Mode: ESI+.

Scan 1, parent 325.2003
265.179,36.7 "C16H25O3+ loss of C2H4O2"; 247.169,100.0 "C16H23O2+ loss of C2H6O3"; 229.158,27.1 "C16H21O+ loss of C2H8O4"; 201.163,26.6 "C15H21+ loss of C3H8O5"; 191.106,29.8 "C12H15O2+ loss of C6H14O3"
187.148,75.6 "C14H19+ loss of C4H10O5"; 173.096,29.4 "C12H13O+ loss of C6H16O4"; 159.116,40.6 "C12H15+ loss of C6H14O5"; 155.070,27.9 "C8H11O3+ loss of C10H18O2"; 147.117,30.4 "C11H15+ loss of C7H14O5"
145.101,50.5 "C11H13+ loss of C7H16O5"; 139.075,22.1 "C8H11O2+ loss of C10H18O3"; 133.101,21.2 "C10H13+ loss of C8H16O5"; 119.085,23.6 "C9H11+"; 109.101,66.0 "C8H13+"
95.084,25.3; 81.069,30.4; 69.069,42.5 "C5H9+"
Call: The ion is C18H29O5+. Retention 5.5 min.

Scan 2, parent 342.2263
325.179,24.8; 297.184,23.3; 265.180,42.7 "C16H25O3+ loss of C2H7NO2"; 247.169,100.0 "C16H23O2+ loss of C2H9NO3"; 229.158,28.2 "C16H21O+ loss of C2H11NO4"
201.163,25.6 "C15H21+ loss of C3H11NO5"; 187.148,65.6 "C14H19+ loss of C4H13NO5"; 159.117,35.3 "C12H15+ loss of C6H17NO5"; 155.070,25.6 "C8H11O3+ loss of C10H21NO2"; 147.117,32.4 "C11H15+ loss of C7H17NO5"
145.101,45.5 "C11H13+ loss of C7H19NO5"; 123.044,54.9 "C7H7O2+"; 119.085,23.3 "C9H11+"; 109.101,67.0 "C8H13+"; 95.085,32.1 "C7H11+"
81.070,22.8 "C6H9+"; 69.070,26.4 "C5H9+"; 62.060,24.6
Call: The ion is C18H32NO5+. Retention 5.5 min.

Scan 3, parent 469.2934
469.294,90.4 "C29H41O5+ (precursor)"; 451.284,48.8 "C29H39O4+ loss of H2O"; 409.273,88.3 "C27H37O3+ loss of C2H4O2"; 391.262,93.9 "C27H35O2+ loss of C2H6O3"; 313.216,46.2 "C21H29O2+ loss of C8H12O3"
295.205,51.4 "C21H27O+ loss of C8H14O4"; 267.174,100.0 "C19H23O+"; 249.164,33.9 "C19H21+"; 209.132,26.3 "C16H17+"; 171.116,29.2 "C13H15+"
159.116,22.9 "C12H15+"; 157.101,21.7 "C12H13+"; 145.101,23.7 "C11H13+"; 143.085,27.3 "C11H11+"; 123.080,36.2 "C8H11O+"
113.059,78.2 "C6H9O2+"; 97.065,29.6 "C6H9O+"; 95.049,34.5 "C6H7O+"
Call: The ion is C29H41O5+. Class: Steroids and steroid derivatives. Retention 5.5 min.

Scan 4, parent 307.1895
307.189,20.8 "C18H27O4+ (precursor)"; 289.179,36.1 "C18H25O3+ loss of H2O"; 271.169,15.2 "C18H23O2+ loss of 2 H2O"; 193.122,14.3 "C12H17O2+ loss of C6H10O2"; 191.106,30.2 "C12H15O2+ loss of C6H12O2"
179.106,41.9 "C11H15O2+ loss of C7H12O2"; 175.075,9.6 "C11H11O2+ loss of C7H16O2"; 173.096,16.7 "C12H13O+ loss of C6H14O3"; 151.111,24.4 "C10H15O+ loss of C8H12O3"; 147.080,7.0 "C10H11O+ loss of C8H16O3"
145.101,8.2 "C11H13+ loss of C7H14O4"; 137.059,100.0 "C8H9O2+ loss of C10H18O2"; 109.065,81.7 "C7H9O+ loss of C11H18O3"; 99.080,68.7 "C6H11O+"; 95.049,8.8 "C6H7O+"
81.070,12.5 "C6H9+"; 81.033,8.7 "C5H5O+"; 71.085,60.5 "C5H11+"
Call: The ion is C18H27O4+. Retention 5.6 min.

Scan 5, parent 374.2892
374.289,5.7 "C20H40NO5+ (precursor)"; 357.206,11.3; 339.194,13.1; 315.271,10.7; 314.268,100.0 "C18H36NO3+ loss of C2H4O2"
296.258,32.3 "C18H34NO2+ loss of C2H6O3"; 268.263,43.0 "C17H34NO+ loss of C3H6O4"; 251.257,4.4; 250.253,51.0 "C17H32N+ loss of C3H8O5"; 135.117,5.8 "C10H15+"
121.101,7.4; 109.101,6.3 "C8H13+"; 95.085,10.1 "C7H11+"; 93.070,4.3 "C7H9+"; 83.085,4.9 "C6H11+"
81.070,8.8 "C6H9+"; 74.024,22.6 "C2H4NO2+"; 69.070,6.3 "C5H9+"
Call: Likely formula C20H39NO5 ([M+H]+, ion C20H40NO5+). Class: Carboxylic acids and derivatives. Retention 5.6 min.
Chance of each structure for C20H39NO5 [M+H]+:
- CCCCCCCCCCCCCC(CC(O)C(N)C(=O)O)OC(C)=O (in silico), p=0.12
- other, p=0.88

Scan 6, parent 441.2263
441.226,87.5 "C26H33O6+ (precursor)"; 423.248,4.2; 278.110,9.1; 277.106,100.0 "C15H17O5+ loss of C11H16O"; 259.096,10.9 "C15H15O4+ loss of C11H18O2"
249.112,11.5 "C14H17O4+ loss of C12H16O2"; 233.080,12.0 "C13H13O4+"; 231.101,5.4 "C14H15O3+"; 215.070,14.5 "C13H11O3+"; 205.086,8.0 "C12H13O3+"
203.106,8.2 "C13H15O2+"; 189.091,4.4 "C12H13O2+"; 187.075,13.2 "C12H11O2+"; 161.096,5.0 "C11H13O+"; 159.080,9.2 "C11H11O+"
109.101,5.2 "C8H13+"; 95.085,4.0 "C7H11+"; 81.070,6.8 "C6H9+"
Call: The ion is C26H33O6+. Retention 5.6 min.

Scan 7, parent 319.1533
319.153,100.0 "C18H23O5+ (precursor)"; 302.146,4.0; 301.143,38.0 "C18H21O4+ loss of H2O"; 283.133,1.4; 257.153,9.4 "C17H21O2+ loss of CH2O3"
247.093,1.5; 246.088,14.5 "C14H14O4+•"; 245.080,3.0 "C14H13O4+ loss of C4H10O"; 229.158,2.4 "C16H21O+ loss of C2H2O4"; 229.086,1.2
219.065,1.4; 201.127,1.3; 197.044,8.5 "C9H9O5+ loss of C9H14"; 179.034,10.5 "C9H7O4+ loss of C9H16O"; 177.091,1.4
171.029,1.8 "C7H7O5+ loss of C11H16"; 153.018,1.9 "C7H5O4+ loss of C11H18O"; 79.054,2.2 "C6H7+"
Call: The ion is C18H23O5+. Possibly formed in the source. Retention 5.6 min.

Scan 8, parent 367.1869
367.187,100.0 "C21H28NaO4+ (precursor)"; 325.140,0.7; 268.168,0.6; 228.144,2.1; 227.140,23.2 "C14H20NaO+ loss of C7H8O3"
164.040,0.9; 163.036,20.6 "C7H8NaO3+"
Call: Likely formula C21H28O4 ([M+Na]+, ion C21H28NaO4+). Retention 5.7 min.
Chance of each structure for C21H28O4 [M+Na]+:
- CC1CC(=O)C2=C(O1)OC1(C)CCC3C(C)(C)C=CC(=O)C3(C)C1C2, p=0.16
- CC1CC2=C(CC3C(C)(CCC4C(C)(C)C=CC(=O)C43C)O2)C(=O)O1, p=0.09
- CC(C=O)=CCCC(C)C1=CCC2(C)OC3=C(CC12)C(=O)CCC3O, p=0.05
- other, p=0.70

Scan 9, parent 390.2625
345.205,100.0 "C21H29O4+ loss of C2H7N"; 329.210,33.3 "C21H29O3+ loss of C2H7NO"; 327.195,39.6 "C21H27O3+ loss of C2H9NO"; 309.184,16.5 "C21H25O2+ loss of C2H11NO2"; 287.163,22.3 "C18H23O3+ loss of C5H13NO"
189.163,15.2 "C14H21+"; 187.148,20.3 "C14H19+"; 159.116,15.7 "C12H15+"; 149.023,37.9 "C8H5O3+"; 147.117,41.0 "C11H15+"
145.101,30.5 "C11H13+"; 141.054,27.6 "C7H9O3+"; 123.044,27.1 "C7H7O2+"; 119.085,17.2 "C9H11+"; 109.101,64.3 "C8H13+"
107.085,15.0 "C8H11+"; 95.049,19.7 "C6H7O+"; 81.070,13.7 "C6H9+"
Call: Likely formula C23H32O4 ([M+NH4]+, ion C23H36NO4+). Retention 5.7 min.

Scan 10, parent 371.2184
371.218,100.0 "C21H32NaO4+ (precursor)"; 232.175,2.1; 231.172,23.1 "C14H24NaO+ loss of C7H8O3"; 230.159,4.2; 229.157,1.9 "C14H22NaO+ loss of C7H10O3"
164.040,1.8; 163.036,37.4 "C7H8NaO3+"; 147.065,7.1 "C6H11O4+"; 129.054,6.4 "C6H9O3+"; 121.101,1.6
113.096,1.6 "C7H13O+"; 111.044,3.1 "C6H7O2+"; 109.101,2.2 "C8H13+"; 101.060,3.2 "C5H9O2+"; 95.085,2.7 "C7H11+"
81.070,2.9 "C6H9+"; 71.085,3.0 "C5H11+"; 57.070,1.9 "C4H9+"
Call: Likely formula C21H32O4 ([M+Na]+, ion C21H32NaO4+). Retention 5.7 min.

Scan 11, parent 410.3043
410.305,100.0 "C27H40NO2+ (precursor)"; 393.277,3.7 "C27H37O2+ loss of NH3"; 351.267,9.6 "C25H35O+ loss of C2H5NO"; 269.190,19.3 "C19H25O+ loss of C8H15NO"; 251.179,3.9 "C19H23+ loss of C8H17NO2"
159.117,6.0 "C12H15+"; 147.117,5.9 "C11H15+"; 145.101,4.9 "C11H13+"; 121.101,3.9; 119.085,5.5 "C9H11+"
113.059,6.1 "C6H9O2+"; 107.085,5.3 "C8H11+"; 105.070,4.9 "C8H9+"; 95.085,5.3 "C7H11+"; 93.070,4.2 "C7H9+"
85.065,11.7 "C5H9O+"; 81.070,4.5 "C6H9+"; 67.054,3.6 "C5H7+"
Call: Best ion formula, uncertain: C27H40NO2+. Retention 5.7 min.

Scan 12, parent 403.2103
403.207,32.1 "C23H31O6+ (precursor)"; 385.199,31.2 "C23H29O5+ loss of H2O"; 357.205,44.2 "C22H29O4+ loss of CH2O2"; 343.190,26.4 "C21H27O4+ loss of C2H4O2"; 325.179,43.0 "C21H25O3+ loss of C2H6O3"
307.168,17.3 "C21H23O2+ loss of C2H8O4"; 297.184,56.2 "C20H25O2+ loss of C3H6O4"; 279.174,25.1 "C20H23O+ loss of C3H8O5"; 269.189,22.4 "C19H25O+ loss of C4H6O5"; 203.143,19.5 "C14H19O+"
201.127,20.6 "C14H17O+"; 201.091,28.1 "C13H13O2+"; 187.148,15.0 "C14H19+"; 173.132,20.5 "C13H17+"; 145.101,23.9 "C11H13+"
123.044,100.0 "C7H7O2+"; 95.085,33.6 "C7H11+"; 95.049,14.7 "C6H7O+"
Call: The ion is C23H31O6+. Class: Prenol lipids. Retention 5.7 min.

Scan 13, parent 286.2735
286.273,48.5 "C17H36NO2+ (precursor)"; 269.266,11.0; 269.080,3.8; 268.263,100.0 "C17H34NO+ loss of H2O"; 245.153,7.3
165.054,2.2; 147.116,2.3; 118.086,2.2; 113.059,17.7 "C6H9O2+ loss of C11H27N"; 100.076,11.4 "C5H10NO+ loss of C12H26O"
86.060,6.7 "C4H8NO+"; 57.070,2.0
Call: Likely formula C17H35NO2 ([M+H]+, ion C17H36NO2+). Retention 5.7 min.

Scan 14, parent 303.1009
303.102,16.6 "C20H15O3+ (precursor)"; 285.091,13.5 "C20H13O2+ loss of H2O"; 261.074,2.7; 248.104,3.0; 181.049,2.6
160.051,13.7 "C10H8O2+•"; 159.117,5.4; 159.044,100.0 "C10H7O2+ loss of C10H8O"; 145.060,2.1; 144.057,36.1 "C10H8O+•"
131.049,17.9 "C9H7O+ loss of C11H8O2"; 113.059,26.1
Call: The ion is C20H15O3+. Retention 5.8 min.

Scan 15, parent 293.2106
293.211,47.2 "C18H29O3+ (precursor)"; 275.200,21.4 "C18H27O2+ loss of H2O"; 257.080,34.3; 229.086,8.2; 165.127,49.5 "C11H17O+ loss of C7H12O2"
163.148,9.4 "C12H19+ loss of C6H10O3"; 147.116,7.7 "C11H15+ loss of C7H14O3"; 137.059,100.0 "C8H9O2+ loss of C10H20O"; 109.065,77.7 "C7H9O+ loss of C11H20O2"; 107.085,11.2 "C8H11+ loss of C10H18O3"
95.085,9.3 "C7H11+ loss of C11H18O3"; 95.049,20.4 "C6H7O+ loss of C12H22O2"; 93.070,15.5 "C7H9+"; 83.085,13.2 "C6H11+"; 81.070,23.2 "C6H9+"
81.033,24.8 "C5H5O+"; 79.054,12.4 "C6H7+"; 67.054,12.1 "C5H7+"
Call: The ion is C18H29O3+. Retention 5.8 min.

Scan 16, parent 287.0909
270.084,9.3; 269.266,2.4; 269.080,100.0 "C16H13O4+ loss of H2O"; 268.263,10.8; 165.054,2.2
113.059,17.6 "C6H9O2+ loss of C10H6O3"
Call: Likely formula C16H14O5 ([M+H]+, ion C16H15O5+). Retention 5.8 min.

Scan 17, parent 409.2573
391.248,100.0 "C23H35O5+ loss of H2O"; 373.236,48.5 "C23H33O4+ loss of 2 H2O"; 313.216,37.9 "C21H29O2+ loss of C2H8O4"; 295.205,28.4 "C21H27O+ loss of C2H10O5"; 251.200,54.3 "C16H27O2+ loss of C7H10O4"
191.179,31.5 "C14H23+"; 185.096,21.2 "C13H13O+"; 141.054,22.1 "C7H9O3+"; 135.117,37.4 "C10H15+"; 133.101,20.7 "C10H13+"
123.044,70.6 "C7H7O2+"; 121.101,42.6; 119.085,28.7 "C9H11+"; 109.101,49.1 "C8H13+"; 107.085,37.3 "C8H11+"
95.085,60.8 "C7H11+"; 95.049,24.0 "C6H7O+"; 81.070,57.7 "C6H9+"
Call: The ion is C23H37O6+. Retention 5.8 min.

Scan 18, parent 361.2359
325.215,24.2 "C22H29O2+ loss of 2 H2O"; 311.200,47.1 "C21H27O2+ loss of CH6O2"; 293.190,24.9 "C21H25O+ loss of CH8O3"; 283.205,30.6 "C20H27O+ loss of C2H6O3"; 201.163,23.0 "C15H21+ loss of C7H12O4"
189.163,63.3 "C14H21+ loss of C8H12O4"; 187.148,24.7 "C14H19+ loss of C8H14O4"; 147.116,24.8 "C11H15+"; 145.101,30.3 "C11H13+"; 135.117,26.1 "C10H15+"
123.044,26.8 "C7H7O2+"; 121.101,26.2; 119.085,25.2 "C9H11+"; 111.044,31.5 "C6H7O2+"; 109.101,100.0 "C8H13+"
107.085,22.2 "C8H11+"; 95.085,30.1 "C7H11+"; 81.070,20.8 "C6H9+"
Call: The ion is C22H33O4+. Class: Prenol lipids. Retention 5.9 min.

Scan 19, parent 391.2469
391.248,66.3 "C23H35O5+ (precursor)"; 373.237,30.1 "C23H33O4+ loss of H2O"; 295.205,15.1 "C21H27O+ loss of C2H8O4"; 251.200,35.5 "C16H27O2+ loss of C7H8O3"; 201.163,20.9 "C15H21+ loss of C8H14O5"
191.179,19.4 "C14H23+"; 149.023,100.0 "C8H5O3+"; 141.054,14.1 "C7H9O3+"; 135.117,22.4 "C10H15+"; 123.044,46.4 "C7H7O2+"
121.101,26.2; 119.085,15.6 "C9H11+"; 109.101,31.6 "C8H13+"; 107.085,25.1 "C8H11+"; 95.085,32.3 "C7H11+"
95.049,14.3 "C6H7O+"; 81.070,31.2 "C6H9+"; 71.085,16.2 "C5H11+"
Call: The ion is C23H35O5+. Class: Prenol lipids. Retention 5.9 min.

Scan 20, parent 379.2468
379.245,85.9 "C22H35O5+ (precursor)"; 319.059,55.5; 189.163,44.0 "C14H21+ loss of C8H14O5"; 147.117,38.2 "C11H15+"; 145.101,30.3 "C11H13+"
135.117,30.7 "C10H15+"; 133.101,32.4 "C10H13+"; 123.044,36.9 "C7H7O2+"; 121.101,40.3; 119.085,46.9 "C9H11+"
109.101,100.0 "C8H13+"; 107.085,39.5 "C8H11+"; 105.070,32.1 "C8H9+"; 95.085,79.6 "C7H11+"; 93.070,33.0 "C7H9+"
81.070,88.4 "C6H9+"; 69.070,79.0 "C5H9+"; 67.054,26.2 "C5H7+"
Call: The ion is C22H35O5+. Class: Prenol lipids. Retention 5.9 min.

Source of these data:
Sample origin: Alternaria
Acquired on: Q Exactive
Material: fungal culture extract
Extract: ethyl acetate
Method: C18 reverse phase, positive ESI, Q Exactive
Time: 3 weeks
Title: Chemical and Genetic Fungal Diversity
MassIVE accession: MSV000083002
